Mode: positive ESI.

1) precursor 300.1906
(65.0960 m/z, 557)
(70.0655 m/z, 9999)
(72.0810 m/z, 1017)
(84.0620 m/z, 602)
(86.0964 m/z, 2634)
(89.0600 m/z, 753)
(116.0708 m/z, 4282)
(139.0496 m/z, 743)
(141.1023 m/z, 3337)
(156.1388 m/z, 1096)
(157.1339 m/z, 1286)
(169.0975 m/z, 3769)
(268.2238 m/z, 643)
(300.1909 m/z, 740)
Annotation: C14H26N3O4+; most likely C14H25N3O4 as [M+H]+. No structure assigned. Elutes at 1.3 min.
Peak formulas, by exact mass: 300.1909 C14H26N3O4+ (precursor) | 169.0975 C8H13N2O2+ | 157.1339 C8H17N2O+ | 156.1388 C9H18NO+ | 141.1023 C7H13N2O+ | 139.0496 C6H7N2O2+ | 116.0708 C5H10NO2+ | 86.0964 C5H12N+ | 72.0810 C4H10N+ | 70.0655 C4H8N+
Structure candidates for C14H25N3O4 [M+H]+, most likely first: Ala-Ile-Pro, CCC(C)C(NC(=O)C(C)N)C(=O)N1CCCC1C(=O)O: 21% | Ala-Leu-Pro, CC(C)CC(NC(=O)C(C)N)C(=O)N1CCCC1C(=O)O: 7% | not listed: 72%

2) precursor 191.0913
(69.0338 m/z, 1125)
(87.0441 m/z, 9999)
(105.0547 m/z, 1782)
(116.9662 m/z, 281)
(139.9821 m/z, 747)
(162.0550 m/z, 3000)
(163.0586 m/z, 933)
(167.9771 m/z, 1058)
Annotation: C8H15O5+; most likely C8H14O5 as [M+H]+. No structure assigned. Elutes at 1.5 min.
Peak formulas, by exact mass: 105.0547 C4H9O3+ loss of C4H6O2 | 87.0441 C4H7O2+ | 69.0338 C4H5O+
Structure candidates for C8H14O5 [M+H]+, most likely first: CC(O)CC(=O)OC(C)CC(=O)O: 26% | not listed: 74%

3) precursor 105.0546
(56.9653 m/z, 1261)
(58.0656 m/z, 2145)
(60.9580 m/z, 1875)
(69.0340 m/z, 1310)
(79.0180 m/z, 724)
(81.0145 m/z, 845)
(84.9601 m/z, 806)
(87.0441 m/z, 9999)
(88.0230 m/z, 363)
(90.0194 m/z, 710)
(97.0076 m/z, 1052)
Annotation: C4H9O3+; most likely C4H8O3 as [M+H]+. No structure assigned. Elutes at 1.6 min.
Peak formulas, by exact mass: 87.0441 C4H7O2+ loss of H2O | 69.0340 C4H5O+ loss of 2 H2O
Structure candidates for C4H8O3 [M+H]+, most likely first: 4-Hydroxybutyric acid, O=C(O)CCCO: 38% | 3-hydroxybutyric acid, CC(O)CC(=O)O: 14% | not listed: 48%

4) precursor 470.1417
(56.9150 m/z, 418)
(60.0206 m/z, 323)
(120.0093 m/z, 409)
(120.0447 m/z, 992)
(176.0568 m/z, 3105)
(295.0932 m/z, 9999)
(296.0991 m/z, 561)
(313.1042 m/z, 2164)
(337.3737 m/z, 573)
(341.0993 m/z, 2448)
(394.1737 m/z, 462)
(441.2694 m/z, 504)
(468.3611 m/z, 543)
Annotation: C20H20N7O7+; most likely C20H19N7O7 as [M+H]+. No structure assigned. Elutes at 1.6 min.
Peak formulas, by exact mass: 341.0993 C15H13N6O4+ | 176.0568 C7H6N5O+ | 120.0447 C7H6NO+
Structure candidates for C20H19N7O7 [M+H]+, most likely first: N=c1nc(O)c2nc(CN(C=O)c3ccc(C(=O)NC(CCC(=O)O)C(=O)O)cc3)cnc2[nH]1: 45% | not listed: 55%

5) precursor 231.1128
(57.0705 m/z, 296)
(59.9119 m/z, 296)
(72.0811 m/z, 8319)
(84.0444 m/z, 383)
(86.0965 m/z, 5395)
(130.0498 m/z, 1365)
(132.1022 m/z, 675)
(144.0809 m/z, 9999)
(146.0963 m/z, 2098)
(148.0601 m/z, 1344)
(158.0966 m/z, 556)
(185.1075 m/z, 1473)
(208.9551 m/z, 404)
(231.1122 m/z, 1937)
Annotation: Ion formula C13H15N2O2+; adduct and structure open. Elutes at 1.6 min.
Peak formulas, by exact mass: 231.1122 C13H15N2O2+ (precursor) | 185.1075 C12H13N2+ loss of CH2O2 | 158.0966 C11H12N+ loss of C2H3NO2 | 146.0963 C10H12N+ loss of C3H3NO2 | 144.0809 C10H10N+ loss of C3H5NO2 | 72.0811 C4H10N+

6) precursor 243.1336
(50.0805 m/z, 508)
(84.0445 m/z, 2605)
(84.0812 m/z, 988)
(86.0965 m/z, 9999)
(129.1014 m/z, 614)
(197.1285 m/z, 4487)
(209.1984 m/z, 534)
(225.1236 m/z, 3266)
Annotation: C11H19N2O4+; most likely C11H18N2O4 as [M+H]+. No structure assigned. Elutes at 1.7 min.
Peak formulas, by exact mass: 225.1236 C11H17N2O3+ loss of H2O | 197.1285 C10H17N2O2+ loss of CH2O2 | 129.1014 C6H13N2O+ | 86.0965 C5H12N+ | 84.0812 C5H10N+ | 84.0445 C4H6NO+
Structure candidates for C11H18N2O4 [M+H]+, most likely first: CC(C)CC1NC(=O)C(CCC(=O)O)NC1=O: 19% | not listed: 81%

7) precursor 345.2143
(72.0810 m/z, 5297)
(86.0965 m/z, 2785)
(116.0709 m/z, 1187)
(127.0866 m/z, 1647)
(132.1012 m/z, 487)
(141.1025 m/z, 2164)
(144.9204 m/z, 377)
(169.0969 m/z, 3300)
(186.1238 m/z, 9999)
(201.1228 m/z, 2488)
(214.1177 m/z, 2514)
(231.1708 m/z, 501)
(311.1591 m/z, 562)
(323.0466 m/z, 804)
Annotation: C15H29N4O5+; most likely C15H28N4O5 as [M+H]+. No structure assigned. Elutes at 1.9 min.
Peak formulas, by exact mass: 231.1708 C11H23N2O3+ | 214.1177 C9H16N3O3+ | 201.1228 C9H17N2O3+ | 186.1238 C8H16N3O2+ | 169.0969 C8H13N2O2+ | 141.1025 C7H13N2O+ | 132.1012 C6H14NO2+ | 127.0866 C6H11N2O+ | 116.0709 C5H10NO2+ | 86.0965 C5H12N+ | 72.0810 C4H10N+
Structure candidates for C15H28N4O5 [M+H]+, most likely first: Asn-Val-Ile, CCC(C)C(NC(=O)C(NC(=O)C(N)CC(N)=O)C(C)C)C(=O)O: 11% | Asn-Val-Leu, CC(C)CC(NC(=O)C(NC(=O)C(N)CC(N)=O)C(C)C)C(=O)O: 5% | not listed: 84%

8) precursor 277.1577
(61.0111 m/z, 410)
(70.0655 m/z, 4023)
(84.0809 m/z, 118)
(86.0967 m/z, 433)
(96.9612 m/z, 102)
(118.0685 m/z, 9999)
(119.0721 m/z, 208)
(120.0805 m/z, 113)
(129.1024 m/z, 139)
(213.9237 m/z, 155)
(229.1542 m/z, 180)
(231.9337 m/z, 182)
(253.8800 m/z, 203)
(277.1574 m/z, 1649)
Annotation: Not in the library, but it fragments like Met-Leu (CSCCC(N)C(=O)NC(CC(C)C)C(=O)O) offset by +14.0157 = +CH2. Ion C12H25N2O3S+, neutral C12H24N2O3S. Most simply one more CH2 (methylated form or homolog), position undetermined. Elutes at 1.9 min.
Peak formulas, by exact mass: 277.1574 C12H25N2O3S+ (precursor) | 229.1542 C11H21N2O3+ loss of CH4S | 120.0805 C8H10N+ | 118.0685 C5H12NS+ | 86.0967 C5H12N+ | 84.0809 C5H10N+ | 70.0655 C4H8N+ | 61.0111 C2H5S+

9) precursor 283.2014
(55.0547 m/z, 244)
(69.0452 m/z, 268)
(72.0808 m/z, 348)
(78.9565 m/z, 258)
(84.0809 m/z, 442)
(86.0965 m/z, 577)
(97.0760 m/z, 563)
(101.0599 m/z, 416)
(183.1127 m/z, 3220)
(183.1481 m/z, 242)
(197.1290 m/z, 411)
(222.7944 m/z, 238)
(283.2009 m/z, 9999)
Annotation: Best ion formula, uncertain: C15H27N2O3+. Elutes at 2.1 min.
Peak formulas, by exact mass: 283.2009 C15H27N2O3+ (precursor) | 197.1290 C10H17N2O2+ loss of C5H10O | 183.1127 C9H15N2O2+ | 101.0599 C5H9O2+ | 97.0760 C5H9N2+ | 86.0965 C5H12N+ | 84.0809 C5H10N+ | 72.0808 C4H10N+ | 69.0452 C3H5N2+ | 55.0547 C4H7+

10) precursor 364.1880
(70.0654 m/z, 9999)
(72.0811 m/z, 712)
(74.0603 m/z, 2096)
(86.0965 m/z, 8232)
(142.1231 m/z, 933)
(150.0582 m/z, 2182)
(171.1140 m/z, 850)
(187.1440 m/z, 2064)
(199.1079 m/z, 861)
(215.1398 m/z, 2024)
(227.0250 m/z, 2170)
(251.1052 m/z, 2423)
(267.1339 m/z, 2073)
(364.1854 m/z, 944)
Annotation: C15H30N3O5S+; most likely C15H29N3O5S as [M+H]+. No structure assigned. Elutes at 2.1 min.
Peak formulas, by exact mass: 267.1339 C13H19N2O4+ loss of C2H11NOS | 251.1052 C9H19N2O4S+ | 215.1398 C10H19N2O3+ | 199.1079 C9H15N2O3+ | 187.1440 C9H19N2O2+ | 150.0582 C5H12NO2S+ | 142.1231 C8H16NO+ | 86.0965 C5H12N+ | 74.0603 C3H8NO+ | 72.0811 C4H10N+ | 70.0654 C4H8N+

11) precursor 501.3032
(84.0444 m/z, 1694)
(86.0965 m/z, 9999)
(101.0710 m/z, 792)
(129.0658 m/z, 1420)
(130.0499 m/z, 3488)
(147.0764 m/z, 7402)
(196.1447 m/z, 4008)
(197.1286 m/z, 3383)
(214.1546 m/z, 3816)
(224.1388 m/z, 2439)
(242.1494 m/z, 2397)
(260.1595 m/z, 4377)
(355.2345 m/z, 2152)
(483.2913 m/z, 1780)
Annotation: C22H41N6O7+; most likely C22H40N6O7 as [M+H]+. No structure assigned. Elutes at 2.2 min.
Peak formulas, by exact mass: 483.2913 C22H39N6O6+ loss of H2O | 355.2345 C17H31N4O4+ | 242.1494 C11H20N3O3+ | 224.1388 C11H18N3O2+ | 214.1546 C10H20N3O2+ | 197.1286 C10H17N2O2+ | 196.1447 C10H18N3O+ | 147.0764 C5H11N2O3+ | 130.0499 C5H8NO3+ | 129.0658 C5H9N2O2+ | 101.0710 C4H9N2O+ | 86.0965 C5H12N+ | 84.0444 C4H6NO+
Structure candidates for C22H40N6O7 [M+H]+, most likely first: CC(C)CC(NC(=O)C(N)CCC(N)=O)C(=O)NC(CC(C)C)C(=O)NC(CCC(N)=O)C(=O)O (in silico): 11% | CCC(C)C(NC(=O)C(N)CCC(N)=O)C(=O)NC(CC(C)C)C(=O)NC(CCC(N)=O)C(=O)O (in silico): 4% | not listed: 85%

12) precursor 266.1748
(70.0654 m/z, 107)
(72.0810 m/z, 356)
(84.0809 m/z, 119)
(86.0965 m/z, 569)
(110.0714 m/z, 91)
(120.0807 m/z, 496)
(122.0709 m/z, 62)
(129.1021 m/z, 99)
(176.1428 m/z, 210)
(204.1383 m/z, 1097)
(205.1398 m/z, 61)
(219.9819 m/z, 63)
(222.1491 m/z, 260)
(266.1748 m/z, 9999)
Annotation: Ion formula C15H24NO3+; adduct and structure open. Class: Carboxylic acids and derivatives. Elutes at 2.3 min.
Peak formulas, by exact mass: 266.1748 C15H24NO3+ (precursor) | 222.1491 C13H20NO2+ loss of C2H4O | 204.1383 C13H18NO+ loss of C2H6O2 | 176.1428 C12H18N+ loss of C3H6O3 | 120.0807 C8H10N+ | 86.0965 C5H12N+ | 84.0809 C5H10N+ | 72.0810 C4H10N+ | 70.0654 C4H8N+

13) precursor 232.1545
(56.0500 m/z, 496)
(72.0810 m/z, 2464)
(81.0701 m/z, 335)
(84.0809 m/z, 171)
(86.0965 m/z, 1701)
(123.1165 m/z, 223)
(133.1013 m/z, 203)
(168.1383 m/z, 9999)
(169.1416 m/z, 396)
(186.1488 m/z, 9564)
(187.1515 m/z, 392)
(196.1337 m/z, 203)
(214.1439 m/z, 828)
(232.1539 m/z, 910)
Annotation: Ion formula C11H22NO4+; adduct and structure open. Elutes at 2.3 min.
Peak formulas, by exact mass: 232.1539 C11H22NO4+ (precursor) | 214.1439 C11H20NO3+ loss of H2O | 186.1488 C10H20NO2+ loss of CH2O2 | 168.1383 C10H18NO+ loss of CH2O2 + H2O | 86.0965 C5H12N+ | 72.0810 C4H10N+ | 56.0500 C3H6N+

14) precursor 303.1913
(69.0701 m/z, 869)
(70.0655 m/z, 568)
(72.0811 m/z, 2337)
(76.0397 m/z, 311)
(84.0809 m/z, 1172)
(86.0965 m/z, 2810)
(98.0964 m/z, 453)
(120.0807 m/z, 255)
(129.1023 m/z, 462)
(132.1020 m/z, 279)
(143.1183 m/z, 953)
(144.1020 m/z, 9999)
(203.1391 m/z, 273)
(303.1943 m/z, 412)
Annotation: C14H27N2O5+; most likely C14H26N2O5 as [M+H]+. No structure assigned. Elutes at 2.3 min.
Peak formulas, by exact mass: 303.1943 C14H27N2O5+ (precursor) | 144.1020 C7H14NO2+ | 143.1183 C7H15N2O+ | 129.1023 C6H13N2O+ | 98.0964 C6H12N+ | 86.0965 C5H12N+ | 84.0809 C5H10N+ | 72.0811 C4H10N+ | 70.0655 C4H8N+ | 69.0701 C5H9+

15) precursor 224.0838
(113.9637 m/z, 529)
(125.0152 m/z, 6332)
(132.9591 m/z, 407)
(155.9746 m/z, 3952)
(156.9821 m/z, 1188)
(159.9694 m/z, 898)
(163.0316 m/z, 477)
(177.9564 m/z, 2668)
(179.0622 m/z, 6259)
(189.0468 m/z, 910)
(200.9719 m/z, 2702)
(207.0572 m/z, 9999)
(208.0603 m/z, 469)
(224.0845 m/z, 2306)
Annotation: Ion formula C12H15ClNO+; adduct and structure open. Elutes at 2.4 min.
Peak formulas, by exact mass: 224.0845 C12H15ClNO+ (precursor) | 207.0572 C12H12ClO+ loss of NH3 | 189.0468 C12H10Cl+ loss of H2O + NH3 | 179.0622 C11H12Cl+ loss of CH3NO | 163.0316 C10H8Cl+ loss of C2H7NO | 125.0152 C7H6Cl+ loss of C5H9NO

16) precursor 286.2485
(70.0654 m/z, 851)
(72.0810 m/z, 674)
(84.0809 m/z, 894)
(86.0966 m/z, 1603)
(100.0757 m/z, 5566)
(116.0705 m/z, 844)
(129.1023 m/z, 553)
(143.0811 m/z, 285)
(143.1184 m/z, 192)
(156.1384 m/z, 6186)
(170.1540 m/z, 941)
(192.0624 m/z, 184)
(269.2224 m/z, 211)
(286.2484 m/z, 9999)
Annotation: C15H32N3O2+; most likely C15H31N3O2 as [M+H]+. No structure assigned. Elutes at 2.4 min.
Peak formulas, by exact mass: 286.2484 C15H32N3O2+ (precursor) | 170.1540 C10H20NO+ | 156.1384 C9H18NO+ | 143.0811 C6H11N2O2+ | 129.1023 C6H13N2O+ | 116.0705 C5H10NO2+ | 100.0757 C5H10NO+ | 86.0966 C5H12N+ | 84.0809 C5H10N+ | 72.0810 C4H10N+ | 70.0654 C4H8N+

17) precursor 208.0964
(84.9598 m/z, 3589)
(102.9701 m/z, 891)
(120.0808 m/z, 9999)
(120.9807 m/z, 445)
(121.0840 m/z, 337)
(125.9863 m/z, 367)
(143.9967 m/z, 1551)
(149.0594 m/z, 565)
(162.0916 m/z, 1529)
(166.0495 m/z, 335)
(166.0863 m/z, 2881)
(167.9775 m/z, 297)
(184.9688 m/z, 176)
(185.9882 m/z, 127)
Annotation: N-acetylphenylalanine, CC(=O)NC(Cc1ccccc1)C(=O)O; C11H13NO3, [M+H]+. No standard was run. Class: Carboxylic acids and derivatives. Elutes at 2.6 min.
Peak formulas, by exact mass: 166.0863 C9H12NO2+ loss of C2H2O | 162.0916 C10H12NO+ loss of CH2O2 | 149.0594 C9H9O2+ loss of C2H5NO | 120.0808 C8H10N+ phenylalanine immonium
Structure candidates for C11H13NO3 [M+H]+, most likely first: N-acetylphenylalanine, CC(=O)NC(Cc1ccccc1)C(=O)O: 93% | not listed: 7%

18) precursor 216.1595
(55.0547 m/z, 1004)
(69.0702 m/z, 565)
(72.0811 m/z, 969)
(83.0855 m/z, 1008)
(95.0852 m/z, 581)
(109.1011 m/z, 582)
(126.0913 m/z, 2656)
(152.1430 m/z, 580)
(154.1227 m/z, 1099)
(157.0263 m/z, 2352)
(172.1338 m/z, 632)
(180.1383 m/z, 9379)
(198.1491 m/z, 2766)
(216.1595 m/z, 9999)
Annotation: Ion formula C11H22NO3+; adduct and structure open. Elutes at 2.6 min.
Peak formulas, by exact mass: 216.1595 C11H22NO3+ (precursor) | 198.1491 C11H20NO2+ loss of H2O | 180.1383 C11H18NO+ loss of 2 H2O | 172.1338 C9H18NO2+ loss of C2H4O | 154.1227 C9H16NO+ loss of C2H6O2 | 152.1430 C10H18N+ loss of CH2O2 + H2O | 126.0913 C7H12NO+ loss of C4H10O2 | 109.1011 C8H13+ | 95.0852 C7H11+ | 83.0855 C6H11+ | 72.0811 C4H10N+ | 69.0702 C5H9+ | 55.0547 C4H7+

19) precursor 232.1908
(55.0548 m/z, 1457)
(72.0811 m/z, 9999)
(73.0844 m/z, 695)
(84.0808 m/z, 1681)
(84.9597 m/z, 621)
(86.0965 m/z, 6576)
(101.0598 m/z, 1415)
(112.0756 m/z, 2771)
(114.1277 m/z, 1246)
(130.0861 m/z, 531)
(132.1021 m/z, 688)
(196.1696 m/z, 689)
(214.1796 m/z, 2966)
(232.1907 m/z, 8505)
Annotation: C12H26NO3+; most likely C12H25NO3 as [M+H]+. No structure assigned. Elutes at 2.6 min.
Peak formulas, by exact mass: 232.1907 C12H26NO3+ (precursor) | 214.1796 C12H24NO2+ loss of H2O | 196.1696 C12H22NO+ loss of 2 H2O | 132.1021 C6H14NO2+ | 130.0861 C6H12NO2+ | 114.1277 C7H16N+ | 112.0756 C6H10NO+ | 101.0598 C5H9O2+ | 86.0965 C5H12N+ | 84.0808 C5H10N+ | 72.0811 C4H10N+ | 55.0548 C4H7+

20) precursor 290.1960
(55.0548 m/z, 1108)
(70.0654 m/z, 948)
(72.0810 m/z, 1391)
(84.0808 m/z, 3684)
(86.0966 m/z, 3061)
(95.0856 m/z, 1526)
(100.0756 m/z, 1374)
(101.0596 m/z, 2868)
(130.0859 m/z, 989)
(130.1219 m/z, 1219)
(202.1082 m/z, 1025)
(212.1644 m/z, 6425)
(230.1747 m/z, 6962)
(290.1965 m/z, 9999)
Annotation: Ion formula C14H28NO5+; adduct and structure open. Elutes at 2.7 min.
Peak formulas, by exact mass: 290.1965 C14H28NO5+ (precursor) | 230.1747 C12H24NO3+ loss of C2H4O2 | 212.1644 C12H22NO2+ loss of C2H6O3 | 202.1082 C9H16NO4+ loss of C5H12O | 130.1219 C7H16NO+ | 130.0859 C6H12NO2+ | 101.0596 C5H9O2+ | 100.0756 C5H10NO+ | 95.0856 C7H11+ | 86.0966 C5H12N+ | 84.0808 C5H10N+ | 72.0810 C4H10N+ | 70.0654 C4H8N+ | 55.0548 C4H7+

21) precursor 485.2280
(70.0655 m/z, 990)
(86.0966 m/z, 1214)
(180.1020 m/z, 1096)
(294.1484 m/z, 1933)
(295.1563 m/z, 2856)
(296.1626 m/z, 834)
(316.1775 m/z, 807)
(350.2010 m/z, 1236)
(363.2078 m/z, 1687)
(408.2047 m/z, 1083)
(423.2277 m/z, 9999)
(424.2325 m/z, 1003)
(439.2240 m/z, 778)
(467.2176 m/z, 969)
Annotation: The ion is best explained as C26H33N2O7+. Elutes at 2.7 min.
Peak formulas, by exact mass: 467.2176 C26H31N2O6+ loss of H2O | 439.2240 C25H31N2O5+ loss of CH2O2 | 423.2277 C25H31N2O4+ loss of CH2O3 | 408.2047 C24H28N2O4+• | 363.2078 C23H27N2O2+ | 295.1563 C19H21NO2+• | 294.1484 C19H20NO2+ | 180.1020 C10H14NO2+ | 86.0966 C5H12N+ | 70.0655 C4H8N+

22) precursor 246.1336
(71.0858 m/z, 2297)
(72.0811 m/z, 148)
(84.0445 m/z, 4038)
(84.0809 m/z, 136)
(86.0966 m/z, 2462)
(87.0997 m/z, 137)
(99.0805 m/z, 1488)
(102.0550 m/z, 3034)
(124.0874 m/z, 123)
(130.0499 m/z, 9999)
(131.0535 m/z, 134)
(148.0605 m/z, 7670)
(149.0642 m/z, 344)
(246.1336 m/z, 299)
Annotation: Putatively Glu-C6:0 (C11H19NO5, [M+H]+): CCCCCC(=O)NC(CCC(=O)O)C(=O)O. Elutes at 2.7 min.
Peak formulas, by exact mass: 246.1336 C11H20NO5+ (precursor) | 148.0605 C5H10NO4+ loss of C6H10O | 130.0499 C5H8NO3+ | 102.0550 C4H8NO2+ | 99.0805 C6H11O+ | 84.0445 C4H6NO+

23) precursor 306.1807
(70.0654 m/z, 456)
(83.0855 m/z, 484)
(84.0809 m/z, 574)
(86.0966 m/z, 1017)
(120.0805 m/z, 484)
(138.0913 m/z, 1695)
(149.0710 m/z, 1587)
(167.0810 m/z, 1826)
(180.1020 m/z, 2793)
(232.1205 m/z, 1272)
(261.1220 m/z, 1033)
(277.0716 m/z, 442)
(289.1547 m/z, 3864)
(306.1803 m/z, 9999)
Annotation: Ion formula C16H24N3O3+; adduct and structure open. Elutes at 2.9 min.
Peak formulas, by exact mass: 306.1803 C16H24N3O3+ (precursor) | 289.1547 C16H21N2O3+ loss of NH3 | 232.1205 C13H16N2O2+• | 180.1020 C10H14NO2+ | 167.0810 C8H11N2O2+ | 149.0710 C8H9N2O+ | 138.0913 C8H12NO+ | 120.0805 C8H10N+ | 86.0966 C5H12N+ | 84.0809 C5H10N+ | 83.0855 C6H11+ | 70.0654 C4H8N+

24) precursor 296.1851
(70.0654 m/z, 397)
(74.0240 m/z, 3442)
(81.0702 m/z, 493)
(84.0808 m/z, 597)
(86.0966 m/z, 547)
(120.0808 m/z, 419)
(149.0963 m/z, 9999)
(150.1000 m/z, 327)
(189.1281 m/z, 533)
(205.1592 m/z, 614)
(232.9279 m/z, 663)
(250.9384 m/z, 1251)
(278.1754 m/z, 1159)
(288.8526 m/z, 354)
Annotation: C16H26NO4+; most likely C16H25NO4 as [M+H]+. No structure assigned. Elutes at 3.0 min.
Peak formulas, by exact mass: 278.1754 C16H24NO3+ loss of H2O | 205.1592 C14H21O+ loss of C2H5NO3 | 189.1281 C13H17O+ | 149.0963 C10H13O+ | 120.0808 C8H10N+ | 86.0966 C5H12N+ | 84.0808 C5H10N+ | 81.0702 C6H9+ | 74.0240 C2H4NO2+

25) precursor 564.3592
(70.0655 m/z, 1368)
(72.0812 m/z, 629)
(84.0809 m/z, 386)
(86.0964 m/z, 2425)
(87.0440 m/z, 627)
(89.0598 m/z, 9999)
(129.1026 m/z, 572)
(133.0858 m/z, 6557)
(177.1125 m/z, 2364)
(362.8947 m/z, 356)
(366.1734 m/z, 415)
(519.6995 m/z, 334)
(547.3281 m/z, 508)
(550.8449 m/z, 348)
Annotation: Ion formula C24H54NO13+; adduct and structure open. Elutes at 3.0 min.
Peak formulas, by exact mass: 177.1125 C8H17O4+ | 133.0858 C6H13O3+ | 89.0598 C4H9O2+ | 87.0440 C4H7O2+

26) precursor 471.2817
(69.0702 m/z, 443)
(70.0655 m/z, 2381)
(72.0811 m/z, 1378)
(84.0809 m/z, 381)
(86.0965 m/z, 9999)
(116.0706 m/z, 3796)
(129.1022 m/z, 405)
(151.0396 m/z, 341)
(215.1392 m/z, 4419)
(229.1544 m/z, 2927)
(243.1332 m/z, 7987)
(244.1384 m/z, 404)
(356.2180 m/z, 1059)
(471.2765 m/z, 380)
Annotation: C22H39N4O7+; most likely C22H38N4O7 as [M+H]+. No structure assigned. Elutes at 3.0 min.
Peak formulas, by exact mass: 471.2765 C22H39N4O7+ (precursor) | 356.2180 C17H30N3O5+ | 243.1332 C11H19N2O4+ | 229.1544 C11H21N2O3+ | 215.1392 C10H19N2O3+ | 129.1022 C6H13N2O+ | 116.0706 C5H10NO2+ | 86.0965 C5H12N+ | 72.0811 C4H10N+ | 70.0655 C4H8N+ | 69.0702 C5H9+

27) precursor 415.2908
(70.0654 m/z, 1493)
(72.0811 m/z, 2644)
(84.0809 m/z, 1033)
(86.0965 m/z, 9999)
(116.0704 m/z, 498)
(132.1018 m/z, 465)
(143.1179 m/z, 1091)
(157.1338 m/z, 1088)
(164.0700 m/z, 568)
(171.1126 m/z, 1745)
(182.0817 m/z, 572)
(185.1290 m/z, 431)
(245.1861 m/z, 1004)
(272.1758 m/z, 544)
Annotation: C20H39N4O5+; most likely C20H38N4O5 as [M+H]+. No structure assigned. Elutes at 3.0 min.
Peak formulas, by exact mass: 245.1861 C12H25N2O3+ | 185.1290 C9H17N2O2+ | 182.0817 C9H12NO3+ | 171.1126 C8H15N2O2+ | 164.0700 C9H10NO2+ | 157.1338 C8H17N2O+ | 143.1179 C7H15N2O+ | 132.1018 C6H14NO2+ | 116.0704 C5H10NO2+ | 86.0965 C5H12N+ | 84.0809 C5H10N+ | 72.0811 C4H10N+ | 70.0654 C4H8N+

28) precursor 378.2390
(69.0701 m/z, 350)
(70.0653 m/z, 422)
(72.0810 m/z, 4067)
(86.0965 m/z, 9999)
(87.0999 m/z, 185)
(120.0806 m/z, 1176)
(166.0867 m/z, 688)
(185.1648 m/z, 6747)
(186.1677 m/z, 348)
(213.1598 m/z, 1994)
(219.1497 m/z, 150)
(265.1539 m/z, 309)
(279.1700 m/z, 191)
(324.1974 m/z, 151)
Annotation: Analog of Leucylvaline (CC(C)CC(N)C(=O)NC(C(=O)O)C(C)C); mass difference +147.0684, +C9H9NO. Ion C20H32N3O4+, neutral C20H31N3O4. The link is tentative. Elutes at 3.0 min.
Peak formulas, by exact mass: 279.1700 C15H23N2O3+ loss of C5H9NO | 265.1539 C14H21N2O3+ | 219.1497 C13H19N2O+ | 185.1648 C10H21N2O+ | 86.0965 C5H12N+ | 72.0810 C4H10N+ | 70.0653 C4H8N+ | 69.0701 C5H9+

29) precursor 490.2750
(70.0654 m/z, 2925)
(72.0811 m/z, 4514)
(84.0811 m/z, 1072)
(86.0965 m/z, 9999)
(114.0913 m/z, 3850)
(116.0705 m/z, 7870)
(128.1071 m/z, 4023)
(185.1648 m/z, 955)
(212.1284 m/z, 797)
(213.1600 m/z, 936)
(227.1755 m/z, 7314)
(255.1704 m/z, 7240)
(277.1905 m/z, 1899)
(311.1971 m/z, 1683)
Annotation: C22H40N3O9+; most likely C22H39N3O9 as [M+H]+. No structure assigned. Elutes at 3.1 min.
Peak formulas, by exact mass: 311.1971 C16H27N2O4+ | 277.1905 C16H25N2O2+ | 255.1704 C13H23N2O3+ | 227.1755 C12H23N2O2+ | 213.1600 C11H21N2O2+ | 212.1284 C11H18NO3+ | 185.1648 C10H21N2O+ | 128.1071 C7H14NO+ | 116.0705 C5H10NO2+ | 114.0913 C6H12NO+ | 86.0965 C5H12N+ | 84.0811 C5H10N+ | 72.0811 C4H10N+ | 70.0654 C4H8N+

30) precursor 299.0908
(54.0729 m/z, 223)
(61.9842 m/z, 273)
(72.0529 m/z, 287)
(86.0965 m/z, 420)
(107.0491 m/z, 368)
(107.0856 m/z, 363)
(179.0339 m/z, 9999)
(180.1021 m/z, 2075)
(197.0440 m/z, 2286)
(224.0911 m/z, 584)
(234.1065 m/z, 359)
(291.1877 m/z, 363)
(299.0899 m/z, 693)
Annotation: Ion formula C17H15O5+; adduct and structure open. Elutes at 3.1 min.
Peak formulas, by exact mass: 299.0899 C17H15O5+ (precursor) | 197.0440 C9H9O5+ | 179.0339 C9H7O4+

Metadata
Source: Rattus norvegicus
Instrument: maXis
Preparation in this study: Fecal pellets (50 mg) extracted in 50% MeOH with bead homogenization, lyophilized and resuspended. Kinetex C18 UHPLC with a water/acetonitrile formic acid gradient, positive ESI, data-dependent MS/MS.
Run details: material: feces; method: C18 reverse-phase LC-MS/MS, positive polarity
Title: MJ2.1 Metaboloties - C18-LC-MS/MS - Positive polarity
Tags: MJ2.1 metabolites
MassIVE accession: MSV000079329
